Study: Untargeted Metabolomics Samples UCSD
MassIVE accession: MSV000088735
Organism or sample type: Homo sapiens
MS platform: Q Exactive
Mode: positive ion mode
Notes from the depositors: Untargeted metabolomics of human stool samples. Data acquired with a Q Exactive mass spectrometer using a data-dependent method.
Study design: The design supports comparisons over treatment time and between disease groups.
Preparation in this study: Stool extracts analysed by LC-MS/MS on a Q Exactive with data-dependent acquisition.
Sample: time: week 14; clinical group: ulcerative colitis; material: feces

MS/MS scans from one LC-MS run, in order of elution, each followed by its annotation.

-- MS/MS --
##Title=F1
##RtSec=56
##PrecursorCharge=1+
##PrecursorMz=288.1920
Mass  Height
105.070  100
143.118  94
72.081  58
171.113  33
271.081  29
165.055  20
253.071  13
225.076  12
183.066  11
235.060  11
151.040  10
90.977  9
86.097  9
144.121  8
Ion C13H26N3O4+, likely [M+H]+ of C13H25N3O4; structure open. Estimated probability 0.96.
Candidates for C13H25N3O4 [M+H]+, with the chance of each: Ala-Val-Val, CC(N)C(=O)NC(C(=O)NC(C(=O)O)C(C)C)C(C)C: 0.51 | not listed: 0.49
Fragment ions: m/z 72.081 C4H10N+ | m/z 86.097 C5H12N+ | m/z 105.070 C8H9+ | m/z 143.118 C7H15N2O+ | m/z 151.040 C8H7O3+ | m/z 171.113 C8H15N2O2+

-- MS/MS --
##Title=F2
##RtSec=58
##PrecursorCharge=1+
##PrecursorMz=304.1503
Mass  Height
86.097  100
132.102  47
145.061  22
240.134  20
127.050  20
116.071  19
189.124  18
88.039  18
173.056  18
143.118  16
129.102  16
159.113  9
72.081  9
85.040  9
Ion C12H22N3O6+, likely [M+H]+ of C12H21N3O6; structure open. Class: Polypeptides. Estimated probability 0.96.
Candidates for C12H21N3O6 [M+H]+, with the chance of each: Asp-Gly-Ile, CCC(C)C(NC(=O)CNC(=O)C(N)CC(=O)O)C(=O)O: 0.06 | Asp-Gly-Leu, CC(C)CC(NC(=O)CNC(=O)C(N)CC(=O)O)C(=O)O: 0.05 | not listed: 0.89
Fragment ions: m/z 72.081 C4H10N+ | m/z 85.040 C3H5N2O+ | m/z 86.097 C5H12N+ | m/z 88.039 C3H6NO2+ | m/z 116.071 C5H10NO2+ | m/z 127.050 C5H7N2O2+ | m/z 129.102 C6H13N2O+ | m/z 132.102 C6H14NO2+ | m/z 143.118 C7H15N2O+ | m/z 145.061 C5H9N2O3+ | m/z 159.113 C7H15N2O2+ | m/z 173.056 C6H9N2O4+ | m/z 189.124 C8H17N2O3+ | m/z 240.134 C11H18N3O3+

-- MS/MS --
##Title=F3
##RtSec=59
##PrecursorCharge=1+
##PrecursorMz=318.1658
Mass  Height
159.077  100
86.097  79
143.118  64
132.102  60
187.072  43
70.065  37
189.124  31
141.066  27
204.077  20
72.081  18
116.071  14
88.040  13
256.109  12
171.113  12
Ion C13H24N3O6+, likely [M+H]+ of C13H23N3O6; structure open. Estimated probability 0.95.
Fragment ions: m/z 70.065 C4H8N+ | m/z 72.081 C4H10N+ | m/z 86.097 C5H12N+ | m/z 88.040 C3H6NO2+ | m/z 116.071 C5H10NO2+ | m/z 132.102 C6H14NO2+ | m/z 141.066 C6H9N2O2+ | m/z 143.118 C7H15N2O+ | m/z 159.077 C6H11N2O3+ | m/z 171.113 C8H15N2O2+ | m/z 187.072 C7H11N2O4+ | m/z 189.124 C8H17N2O3+ | m/z 204.077 C10H10N3O2+

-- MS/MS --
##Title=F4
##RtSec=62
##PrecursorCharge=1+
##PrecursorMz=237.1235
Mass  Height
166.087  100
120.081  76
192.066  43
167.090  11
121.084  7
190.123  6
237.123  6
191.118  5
The ion is C12H17N2O3+. Class: Carboxylic acids and derivatives. Estimated probability 1.00.
Candidates for C12H16N2O3 [M+H]+, with the chance of each: Ala-phe, CC(N)C(=O)NC(Cc1ccccc1)C(=O)O: 0.29 | 2-(ethylcarbamoylamino)-3-phenylpropanoic acid, CCNC(=O)NC(Cc1ccccc1)C(=O)O: 0.08 | beta-Ala-Phe, NCCC(=O)NC(Cc1ccccc1)C(=O)O: 0.03 | not listed: 0.60
Fragment ions: m/z 120.081 C8H10N+ | m/z 166.087 C9H12NO2+ | m/z 191.118 C11H15N2O+ | m/z 192.066 C10H10NO3+ | m/z 237.123 C12H17N2O3+ precursor

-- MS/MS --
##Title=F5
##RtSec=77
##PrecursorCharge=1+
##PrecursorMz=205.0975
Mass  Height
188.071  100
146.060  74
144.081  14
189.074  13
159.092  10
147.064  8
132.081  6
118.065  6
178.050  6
[M+H]+, C11H12N2O2, c1ccc2[nH]cc(CC(N)C(=O)O)c2c1, Tryptophan [level 2] Could also be O=C(O)CNCc1c[nH]c2ccccc12. Compound class: Indoles and derivatives.
Fragment ions: m/z 118.065 C8H8N+ | m/z 132.081 C9H10N+ | m/z 144.081 C10H10N+ | m/z 146.060 C9H8NO+ | m/z 159.092 C10H11N2+ | m/z 188.071 C11H10NO2+

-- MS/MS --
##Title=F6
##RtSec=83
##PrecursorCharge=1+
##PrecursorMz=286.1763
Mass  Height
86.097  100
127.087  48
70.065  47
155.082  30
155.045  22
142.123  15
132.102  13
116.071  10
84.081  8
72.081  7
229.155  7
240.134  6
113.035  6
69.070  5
Ion C13H24N3O4+, likely [M+H]+ of C13H23N3O4; structure open. Estimated probability 0.93.
Candidates for C13H23N3O4 [M+H]+, with the chance of each: Gly-Pro-Ile, CCC(C)C(NC(=O)C1CCCN1C(=O)CN)C(=O)O: 0.15 | Gly-Pro-Leu, CC(C)CC(NC(=O)C1CCCN1C(=O)CN)C(=O)O: 0.10 | not listed: 0.75
Fragment ions: m/z 69.070 C5H9+ | m/z 70.065 C4H8N+ | m/z 72.081 C4H10N+ | m/z 84.081 C5H10N+ | m/z 86.097 C5H12N+ | m/z 113.035 C4H5N2O2+ | m/z 116.071 C5H10NO2+ | m/z 127.087 C6H11N2O+ | m/z 132.102 C6H14NO2+ | m/z 142.123 C8H16NO+ | m/z 155.045 C6H7N2O3+ | m/z 155.082 C7H11N2O2+ | m/z 229.155 C11H21N2O3+ | m/z 240.134 C11H18N3O3+

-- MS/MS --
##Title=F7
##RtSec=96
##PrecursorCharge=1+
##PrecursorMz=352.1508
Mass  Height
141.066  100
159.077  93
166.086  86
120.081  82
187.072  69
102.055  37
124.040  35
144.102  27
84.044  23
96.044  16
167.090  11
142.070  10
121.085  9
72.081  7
The ion is C16H22N3O6+. Class: Carboxylic acids and derivatives. Estimated probability 1.00.
Fragment ions: m/z 72.081 C4H10N+ | m/z 84.044 C4H6NO+ | m/z 96.044 C5H6NO+ | m/z 102.055 C4H8NO2+ | m/z 120.081 C8H10N+ | m/z 124.040 C6H6NO2+ | m/z 141.066 C6H9N2O2+ | m/z 144.102 C7H14NO2+ | m/z 159.077 C6H11N2O3+ | m/z 166.086 C9H12NO2+ | m/z 187.072 C7H11N2O4+

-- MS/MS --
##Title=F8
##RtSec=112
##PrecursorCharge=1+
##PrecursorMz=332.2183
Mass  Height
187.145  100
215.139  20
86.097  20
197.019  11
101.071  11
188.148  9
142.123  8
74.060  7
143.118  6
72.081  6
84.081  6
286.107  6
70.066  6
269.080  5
Ion C15H30N3O5+, likely [M+H]+ of C15H29N3O5; structure open. Class: Carboxylic acids and derivatives. Estimated probability 0.98.
Candidates for C15H29N3O5 [M+H]+, with the chance of each: Thr-Leu-Val, CC(C)CC(NC(=O)C(N)C(C)O)C(=O)NC(C(=O)O)C(C)C: 0.16 | Thr-Ile-Val, CCC(C)C(NC(=O)C(N)C(C)O)C(=O)NC(C(=O)O)C(C)C: 0.11 | not listed: 0.73
Fragment ions: m/z 70.066 C4H8N+ | m/z 72.081 C4H10N+ | m/z 74.060 C3H8NO+ | m/z 84.081 C5H10N+ | m/z 86.097 C5H12N+ | m/z 101.071 C4H9N2O+ | m/z 142.123 C8H16NO+ | m/z 143.118 C7H15N2O+ | m/z 187.145 C9H19N2O2+ | m/z 215.139 C10H19N2O3+

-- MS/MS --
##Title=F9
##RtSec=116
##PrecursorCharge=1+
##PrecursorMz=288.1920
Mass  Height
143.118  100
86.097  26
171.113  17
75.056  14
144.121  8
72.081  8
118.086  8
Ion C13H26N3O4+, likely [M+H]+ of C13H25N3O4; structure open. Estimated probability 0.97.
Candidates for C13H25N3O4 [M+H]+, with the chance of each: Gly-Ile-Val, CCC(C)C(NC(=O)CN)C(=O)NC(C(=O)O)C(C)C: 0.23 | Gly-Leu-Val, CC(C)CC(NC(=O)CN)C(=O)NC(C(=O)O)C(C)C: 0.07 | not listed: 0.70
Fragment ions: m/z 72.081 C4H10N+ | m/z 75.056 C2H7N2O+ | m/z 86.097 C5H12N+ | m/z 118.086 C5H12NO2+ | m/z 143.118 C7H15N2O+ | m/z 171.113 C8H15N2O2+

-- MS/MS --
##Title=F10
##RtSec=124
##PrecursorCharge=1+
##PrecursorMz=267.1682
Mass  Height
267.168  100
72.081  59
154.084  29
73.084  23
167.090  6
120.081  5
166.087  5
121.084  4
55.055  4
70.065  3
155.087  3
Ion C12H24N2NaO3+, likely [M+Na]+ of C12H24N2O3; structure open. Class: Carboxylic acids and derivatives. Estimated probability 0.97.
Candidates for C12H24N2O3 [M+Na]+, with the chance of each: Leucylleucine, CC(C)CC(N)C(=O)NC(CC(C)C)C(=O)O: 0.23 | H-Ile-Leu-OH, CCC(C)C(N)C(=O)NC(CC(C)C)C(=O)O: 0.07 | Isoleucylisoleucine, CCC(C)C(N)C(=O)NC(C(=O)O)C(C)CC: 0.06 | H-Leu-Ile-OH, CCC(C)C(NC(=O)C(N)CC(C)C)C(=O)O: 0.04 | not listed: 0.60
Fragment ions: m/z 55.055 C4H7+ | m/z 70.065 C4H8N+ | m/z 72.081 C4H10N+ | m/z 120.081 C8H10N+ | m/z 154.084 C6H13NNaO2+ | m/z 166.087 C9H12NO2+ | m/z 267.168 C12H24N2NaO3+ precursor

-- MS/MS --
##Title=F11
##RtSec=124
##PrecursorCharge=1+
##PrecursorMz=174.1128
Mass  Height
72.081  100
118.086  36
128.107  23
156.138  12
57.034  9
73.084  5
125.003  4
Ion C8H16NO3+, likely [M+H]+ of C8H15NO3; structure open. Class: Carboxylic acids and derivatives. Estimated probability 0.99.
Candidates for C8H15NO3 [M+H]+, with the chance of each: 3-methyl-2-(propanoylamino)butanoic acid, CCC(=O)NC(C(=O)O)C(C)C: 0.31 | 2-(propanoylamino)pentanoic acid, CCCC(NC(=O)CC)C(=O)O: 0.08 | not listed: 0.61
Fragment ions: m/z 57.034 C3H5O+ | m/z 72.081 C4H10N+ | m/z 118.086 C5H12NO2+ | m/z 128.107 C7H14NO+

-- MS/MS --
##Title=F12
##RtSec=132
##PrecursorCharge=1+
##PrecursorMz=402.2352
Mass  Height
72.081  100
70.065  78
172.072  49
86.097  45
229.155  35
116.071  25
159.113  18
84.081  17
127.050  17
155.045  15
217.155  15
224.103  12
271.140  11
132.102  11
Ion C17H32N5O6+, likely [M+H]+ of C17H31N5O6; structure open. Estimated probability 0.96.
Fragment ions: m/z 70.065 C4H8N+ | m/z 72.081 C4H10N+ | m/z 84.081 C5H10N+ | m/z 86.097 C5H12N+ | m/z 116.071 C5H10NO2+ | m/z 127.050 C5H7N2O2+ | m/z 132.102 C6H14NO2+ | m/z 155.045 C6H7N2O3+ | m/z 159.113 C7H15N2O2+ | m/z 172.072 C6H10N3O3+ | m/z 217.155 C10H21N2O3+ | m/z 224.103 C10H14N3O3+ | m/z 229.155 C11H21N2O3+ | m/z 271.140 C11H19N4O4+

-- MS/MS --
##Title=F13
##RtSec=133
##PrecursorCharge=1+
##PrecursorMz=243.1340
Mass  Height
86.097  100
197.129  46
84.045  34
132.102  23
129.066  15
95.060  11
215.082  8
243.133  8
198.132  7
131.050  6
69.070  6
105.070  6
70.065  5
Level 3: related to the [M+H]+ ion of Pyroglutamylvaline, CC(C)C(NC(=O)C1CCC(=O)N1)C(=O)O, with +CH2 (+14.0157 Da). So [M+H]+ of C11H18N2O4. Suggests one more CH2 (methylated form or homolog). The formula is firmer than the structure.
Fragment ions: m/z 69.070 C5H9+ | m/z 70.065 C4H8N+ | m/z 84.045 C4H6NO+ | m/z 86.097 C5H12N+ | m/z 129.066 C5H9N2O2+ | m/z 132.102 C6H14NO2+ | m/z 197.129 C10H17N2O2+ | m/z 243.133 C11H19N2O4+ precursor

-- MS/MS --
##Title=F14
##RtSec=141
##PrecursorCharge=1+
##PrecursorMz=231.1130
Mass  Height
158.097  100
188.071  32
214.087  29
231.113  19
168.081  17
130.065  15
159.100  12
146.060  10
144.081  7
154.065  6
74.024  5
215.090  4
Putatively Tetrahydroharman-3-carboxylic acid (C13H14N2O2, [M+H]+): c1ccc2[nH]c3c(c2c1)CC(C(=O)O)NC3C Regioisomers cannot be ruled out by MS2. Compound class: Alkaloids and derivatives > Harmala alkaloids.
Fragment ions: m/z 74.024 C2H4NO2+ | m/z 130.065 C9H8N+ indolylmethyl (quinolinium) | m/z 144.081 C10H10N+ | m/z 146.060 C9H8NO+ | m/z 154.065 C11H8N+ | m/z 158.097 C11H12N+ | m/z 168.081 C12H10N+ | m/z 188.071 C11H10NO2+ | m/z 214.087 C13H12NO2+ | m/z 231.113 C13H15N2O2+ precursor

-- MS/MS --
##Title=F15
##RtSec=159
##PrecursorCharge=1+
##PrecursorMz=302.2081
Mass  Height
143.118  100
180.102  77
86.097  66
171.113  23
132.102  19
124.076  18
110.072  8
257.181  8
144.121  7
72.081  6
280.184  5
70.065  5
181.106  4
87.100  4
Ion C14H28N3O4+, likely [M+H]+ of C14H27N3O4; structure open. Estimated probability 0.98.
Candidates for C14H27N3O4 [M+H]+, with the chance of each: Gly-Ile-Ile, CCC(C)C(NC(=O)C(NC(=O)CN)C(C)CC)C(=O)O: 0.07 | Gly-Leu-Ile, CCC(C)C(NC(=O)C(CC(C)C)NC(=O)CN)C(=O)O: 0.04 | Gly-Ile-Leu, CCC(C)C(NC(=O)CN)C(=O)NC(CC(C)C)C(=O)O: 0.03 | not listed: 0.86
Fragment ions: m/z 70.065 C4H8N+ | m/z 72.081 C4H10N+ | m/z 86.097 C5H12N+ | m/z 110.072 C5H8N3+ | m/z 124.076 C7H10NO+ | m/z 132.102 C6H14NO2+ | m/z 143.118 C7H15N2O+ | m/z 171.113 C8H15N2O2+

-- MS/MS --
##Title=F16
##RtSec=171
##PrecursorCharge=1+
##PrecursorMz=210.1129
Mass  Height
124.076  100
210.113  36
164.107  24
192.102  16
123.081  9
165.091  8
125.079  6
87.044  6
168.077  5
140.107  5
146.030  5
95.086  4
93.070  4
Ion C11H16NO3+, likely [M+H]+ of C11H15NO3; structure open. Estimated probability 0.75.
Fragment ions: m/z 87.044 C4H7O2+ | m/z 93.070 C7H9+ | m/z 95.086 C7H11+ | m/z 123.081 C8H11O+ | m/z 124.076 C7H10NO+ | m/z 140.107 C8H14NO+ | m/z 164.107 C10H14NO+ | m/z 165.091 C10H13O2+ | m/z 192.102 C11H14NO2+ | m/z 210.113 C11H16NO3+ precursor

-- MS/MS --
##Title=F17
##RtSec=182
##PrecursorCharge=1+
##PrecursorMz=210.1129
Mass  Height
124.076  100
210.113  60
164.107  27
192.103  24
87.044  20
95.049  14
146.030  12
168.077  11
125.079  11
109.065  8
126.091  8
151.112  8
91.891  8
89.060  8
The ion is C11H16NO3+. Estimated probability 0.98.
Fragment ions: m/z 87.044 C4H7O2+ | m/z 95.049 C6H7O+ | m/z 109.065 C7H9O+ | m/z 124.076 C7H10NO+ | m/z 126.091 C7H12NO+ | m/z 151.112 C10H15O+ | m/z 164.107 C10H14NO+ | m/z 192.103 C11H14NO2+ | m/z 210.113 C11H16NO3+ precursor

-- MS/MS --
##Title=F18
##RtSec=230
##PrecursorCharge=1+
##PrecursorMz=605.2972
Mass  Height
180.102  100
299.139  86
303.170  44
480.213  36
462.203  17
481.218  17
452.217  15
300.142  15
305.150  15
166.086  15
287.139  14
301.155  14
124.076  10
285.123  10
Ion C33H41N4O7+, likely [M+H]+ of C33H40N4O7; structure open. Class: Tetrapyrroles and derivatives. Estimated probability 0.94.
Fragment ions: m/z 124.076 C7H10NO+ | m/z 166.086 C9H12NO2+ | m/z 180.102 C10H14NO2+ | m/z 285.123 C16H17N2O3+ | m/z 287.139 C16H19N2O3+ | m/z 299.139 C17H19N2O3+ | m/z 301.155 C17H21N2O3+ | m/z 303.170 C17H23N2O3+ | m/z 305.150 C16H21N2O4+ | m/z 452.217 C25H30N3O5+ | m/z 462.203 C26H28N3O5+ | m/z 480.213 C26H30N3O6+

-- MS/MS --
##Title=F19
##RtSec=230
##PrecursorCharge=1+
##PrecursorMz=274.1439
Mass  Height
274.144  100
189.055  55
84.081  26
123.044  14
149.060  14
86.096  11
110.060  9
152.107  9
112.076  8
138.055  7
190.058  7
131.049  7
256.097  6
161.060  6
Ion C16H20NO3+, likely [M+H]+ of C16H19NO3; structure open. Estimated probability 0.93.
Candidates for C16H19NO3 [M+H]+, with the chance of each: O=C(C=CC=Cc1ccc(O)c(O)c1)N1CCCCC1: 0.52 | not listed: 0.48
Fragment ions: m/z 84.081 C5H10N+ | m/z 86.096 C5H12N+ | m/z 110.060 C6H8NO+ | m/z 112.076 C6H10NO+ | m/z 123.044 C7H7O2+ | m/z 131.049 C9H7O+ | m/z 138.055 C7H8NO2+ | m/z 149.060 C9H9O2+ | m/z 152.107 C9H14NO+ | m/z 161.060 C10H9O2+ | m/z 189.055 C11H9O3+ | m/z 274.144 C16H20NO3+ precursor

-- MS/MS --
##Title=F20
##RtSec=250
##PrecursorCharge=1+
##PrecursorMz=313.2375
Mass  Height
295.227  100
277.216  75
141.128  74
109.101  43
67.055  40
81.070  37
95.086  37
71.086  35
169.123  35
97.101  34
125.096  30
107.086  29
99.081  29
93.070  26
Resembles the [M+H-H2O]+ spectrum of FA 18:2;O3 (m/z 311.2217); the precursor differs by +H2. Ion formula C18H33O4+. The link is tentative.
Fragment ions: m/z 67.055 C5H7+ | m/z 71.086 C5H11+ | m/z 81.070 C6H9+ | m/z 93.070 C7H9+ | m/z 95.086 C7H11+ | m/z 97.101 C7H13+ | m/z 99.081 C6H11O+ | m/z 107.086 C8H11+ | m/z 109.101 C8H13+ | m/z 125.096 C8H13O+ | m/z 277.216 C18H29O2+ | m/z 295.227 C18H31O3+

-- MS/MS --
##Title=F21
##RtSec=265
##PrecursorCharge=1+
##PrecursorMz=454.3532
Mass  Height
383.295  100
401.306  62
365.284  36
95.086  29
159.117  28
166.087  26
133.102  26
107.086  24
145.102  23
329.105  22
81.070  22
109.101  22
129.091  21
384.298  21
The ion is C26H48NO5+. Class: Steroids and steroid derivatives. Estimated probability 1.00.
Fragment ions: m/z 81.070 C6H9+ | m/z 95.086 C7H11+ | m/z 107.086 C8H11+ | m/z 109.101 C8H13+ | m/z 129.091 C7H13O2+ | m/z 133.102 C10H13+ | m/z 145.102 C11H13+ | m/z 159.117 C12H15+ | m/z 166.087 C9H12NO2+ | m/z 365.284 C26H37O+ | m/z 383.295 C26H39O2+ | m/z 401.306 C26H41O3+

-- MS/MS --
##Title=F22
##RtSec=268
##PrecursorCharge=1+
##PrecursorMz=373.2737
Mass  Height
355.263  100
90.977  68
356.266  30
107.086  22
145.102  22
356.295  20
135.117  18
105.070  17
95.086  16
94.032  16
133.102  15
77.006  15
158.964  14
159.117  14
The ion is C24H37O3+. Class: Steroids and steroid derivatives. Estimated probability 1.00.
Fragment ions: m/z 95.086 C7H11+ | m/z 105.070 C8H9+ | m/z 107.086 C8H11+ | m/z 133.102 C10H13+ | m/z 135.117 C10H15+ | m/z 145.102 C11H13+ | m/z 159.117 C12H15+ | m/z 355.263 C24H35O2+

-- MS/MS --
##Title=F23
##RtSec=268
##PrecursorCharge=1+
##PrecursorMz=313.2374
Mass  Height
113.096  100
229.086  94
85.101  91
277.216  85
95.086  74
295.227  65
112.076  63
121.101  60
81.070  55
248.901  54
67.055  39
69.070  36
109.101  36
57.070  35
The ion is C18H33O4+. Estimated probability 0.99.
Fragment ions: m/z 57.070 C4H9+ | m/z 67.055 C5H7+ | m/z 69.070 C5H9+ | m/z 81.070 C6H9+ | m/z 85.101 C6H13+ | m/z 95.086 C7H11+ | m/z 109.101 C8H13+ | m/z 113.096 C7H13O+ | m/z 121.101 C9H13+ | m/z 277.216 C18H29O2+ | m/z 295.227 C18H31O3+

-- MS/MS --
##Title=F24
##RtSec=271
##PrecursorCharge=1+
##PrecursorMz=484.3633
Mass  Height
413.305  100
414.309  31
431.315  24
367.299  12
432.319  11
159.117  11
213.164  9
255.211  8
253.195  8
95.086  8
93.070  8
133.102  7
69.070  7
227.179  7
Ion C27H50NO6+, likely [M+NH4]+ of C27H46O6; structure open. Class: Steroids and steroid derivatives. Estimated probability 0.96.
Candidates for C27H46O6 [M+NH4]+, with the chance of each: CC(CCC(O)C(C)C(=O)O)C1CCC2C3C(O)CC4CC(O)CCC4(C)C3CC(O)C12C: 0.13 | CC(CCCC(C)(O)C(=O)O)C1CCC2C3C(O)CC4CC(O)CCC4(C)C3CC(O)C12C: 0.11 | CC(CCC(O)C(C)C(=O)O)C1C(O)CC2C3C(O)CC4CC(O)CCC4(C)C3CCC21C: 0.03 | not listed: 0.73
Fragment ions: m/z 69.070 C5H9+ | m/z 93.070 C7H9+ | m/z 95.086 C7H11+ | m/z 133.102 C10H13+ | m/z 159.117 C12H15+ | m/z 213.164 C16H21+ | m/z 227.179 C17H23+ | m/z 253.195 C19H25+ | m/z 255.211 C19H27+ | m/z 367.299 C26H39O+ | m/z 413.305 C27H41O3+ | m/z 431.315 C27H43O4+

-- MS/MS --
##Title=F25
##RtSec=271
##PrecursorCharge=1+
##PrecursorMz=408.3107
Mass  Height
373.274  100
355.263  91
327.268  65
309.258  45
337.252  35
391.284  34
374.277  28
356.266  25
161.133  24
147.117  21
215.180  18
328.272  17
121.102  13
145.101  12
C24H38O4, [M+NH4]+: 12-Ketolithocholic acid or an isomer (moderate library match). CC(CCC(=O)O)C1CCC2C3CCC4CC(O)CCC4(C)C3CC(=O)C12C. Class: Steroids and steroid derivatives.
Fragment ions: m/z 121.102 C9H13+ | m/z 145.101 C11H13+ | m/z 147.117 C11H15+ | m/z 161.133 C12H17+ | m/z 215.180 C16H23+ | m/z 309.258 C23H33+ | m/z 337.252 C24H33O+ | m/z 355.263 C24H35O2+ | m/z 373.274 C24H37O3+ | m/z 391.284 C24H39O4+

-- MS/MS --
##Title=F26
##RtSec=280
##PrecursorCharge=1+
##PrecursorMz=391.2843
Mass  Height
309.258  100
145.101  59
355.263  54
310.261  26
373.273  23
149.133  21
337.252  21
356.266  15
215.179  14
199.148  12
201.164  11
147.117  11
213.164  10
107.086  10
Neutral formula C24H38O4 ([M+H]+); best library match 12-Ketolithocholic acid, SMILES CC(CCC(=O)O)C1CCC2C3CCC4CC(O)CCC4(C)C3CC(=O)C12C. Belongs to Lipids and lipid-like molecules > Steroids and steroid derivatives.
Fragment ions: m/z 107.086 C8H11+ | m/z 145.101 C11H13+ | m/z 147.117 C11H15+ | m/z 149.133 C11H17+ | m/z 199.148 C15H19+ | m/z 201.164 C15H21+ | m/z 213.164 C16H21+ | m/z 215.179 C16H23+ | m/z 309.258 C23H33+ | m/z 337.252 C24H33O+ | m/z 355.263 C24H35O2+ | m/z 373.273 C24H37O3+

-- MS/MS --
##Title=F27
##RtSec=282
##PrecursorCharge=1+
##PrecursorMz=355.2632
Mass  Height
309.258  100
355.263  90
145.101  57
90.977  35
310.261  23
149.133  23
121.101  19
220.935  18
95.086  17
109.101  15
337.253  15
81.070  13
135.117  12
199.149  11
The ion is C24H35O2+. Class: Steroids and steroid derivatives. Possibly formed in the source. Estimated probability 1.00.
Fragment ions: m/z 81.070 C6H9+ | m/z 95.086 C7H11+ | m/z 109.101 C8H13+ | m/z 121.101 C9H13+ | m/z 135.117 C10H15+ | m/z 145.101 C11H13+ | m/z 149.133 C11H17+ | m/z 199.149 C15H19+ | m/z 309.258 C23H33+ | m/z 337.253 C24H33O+ | m/z 355.263 C24H35O2+ precursor

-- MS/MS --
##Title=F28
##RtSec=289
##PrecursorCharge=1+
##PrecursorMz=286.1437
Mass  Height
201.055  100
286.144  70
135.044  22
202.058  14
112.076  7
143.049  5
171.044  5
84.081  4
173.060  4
Putatively Piperine (C17H19NO3, [M+H]+): O=C(C=CC=Cc1ccc2c(c1)OCO2)N1CCCCC1 Regioisomers cannot be ruled out by MS2. Belongs to Alkaloids and derivatives.
Fragment ions: m/z 84.081 C5H10N+ tetrahydropyridinium (piperidine type) | m/z 112.076 C6H10NO+ (piece *C(=O)N1CCCCC1) | m/z 135.044 C8H7O2+ | m/z 143.049 C10H7O+ | m/z 171.044 C11H7O2+ | m/z 173.060 C11H9O2+ (piece *C=CC=Cc1ccc2c(c1)OCO2) | m/z 201.055 C12H9O3+ (piece *C(=O)C=CC=Cc1ccc2c(c1)OCO2) | m/z 286.144 C17H20NO3+ precursor

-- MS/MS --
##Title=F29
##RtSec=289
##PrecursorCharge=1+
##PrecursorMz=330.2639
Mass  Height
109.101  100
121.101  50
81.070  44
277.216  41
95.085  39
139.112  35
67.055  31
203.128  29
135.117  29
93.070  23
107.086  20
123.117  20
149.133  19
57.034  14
The ion is C18H36NO4+. Estimated probability 1.00.
Fragment ions: m/z 57.034 C3H5O+ | m/z 67.055 C5H7+ | m/z 81.070 C6H9+ | m/z 93.070 C7H9+ | m/z 95.085 C7H11+ | m/z 107.086 C8H11+ | m/z 109.101 C8H13+ | m/z 121.101 C9H13+ | m/z 123.117 C9H15+ | m/z 135.117 C10H15+ | m/z 139.112 C9H15O+ | m/z 149.133 C11H17+ | m/z 203.128 C10H19O4+ | m/z 277.216 C18H29O2+

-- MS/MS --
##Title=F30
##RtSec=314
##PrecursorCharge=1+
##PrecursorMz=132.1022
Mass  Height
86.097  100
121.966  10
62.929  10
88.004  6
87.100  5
Ion C6H14NO2+, likely [M+H]+ of C6H13NO2; structure open. Class: Carboxylic acids and derivatives. Estimated probability 0.99.
Candidates for C6H13NO2 [M+H]+, with the chance of each: Leucine, CC(C)CC(N)C(=O)O: 0.40 | Isoleucine, CCC(C)C(N)C(=O)O: 0.13 | not listed: 0.47
Fragment ions: m/z 86.097 C5H12N+

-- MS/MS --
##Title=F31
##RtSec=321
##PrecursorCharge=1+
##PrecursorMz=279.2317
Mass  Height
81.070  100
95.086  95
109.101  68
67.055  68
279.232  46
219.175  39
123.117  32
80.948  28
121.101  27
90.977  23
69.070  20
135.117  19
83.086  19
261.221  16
The ion is C18H31O2+. Class: Fatty Acyls. Estimated probability 1.00.
Fragment ions: m/z 67.055 C5H7+ | m/z 69.070 C5H9+ | m/z 81.070 C6H9+ | m/z 83.086 C6H11+ | m/z 95.086 C7H11+ | m/z 109.101 C8H13+ | m/z 121.101 C9H13+ | m/z 123.117 C9H15+ | m/z 135.117 C10H15+ | m/z 219.175 C15H23O+ | m/z 261.221 C18H29O+ | m/z 279.232 C18H31O2+ precursor

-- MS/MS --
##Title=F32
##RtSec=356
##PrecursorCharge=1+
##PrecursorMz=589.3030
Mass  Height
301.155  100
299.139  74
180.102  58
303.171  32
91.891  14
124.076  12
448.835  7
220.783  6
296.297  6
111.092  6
Ion C33H41N4O6+, likely [M+H]+ of C33H40N4O6; structure open. Class: Tetrapyrroles and derivatives. Estimated probability 0.91.
Fragment ions: m/z 111.092 C6H11N2+ | m/z 124.076 C7H10NO+ | m/z 180.102 C10H14NO2+ | m/z 299.139 C17H19N2O3+ | m/z 301.155 C17H21N2O3+ | m/z 303.171 C17H23N2O3+

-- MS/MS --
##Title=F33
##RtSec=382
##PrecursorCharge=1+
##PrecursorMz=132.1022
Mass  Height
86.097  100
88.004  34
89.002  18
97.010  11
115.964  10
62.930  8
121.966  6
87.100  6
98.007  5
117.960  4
Ion C6H14NO2+, likely [M+H]+ of C6H13NO2; structure open. Class: Carboxylic acids and derivatives. Estimated probability 0.98.
Candidates for C6H13NO2 [M+H]+, with the chance of each: Leucine, CC(C)CC(N)C(=O)O: 0.13 | Isoleucine, CCC(C)C(N)C(=O)O: 0.06 | Norleucine, CCCCC(N)C(=O)O: 0.04 | not listed: 0.77
Fragment ions: m/z 86.097 C5H12N+
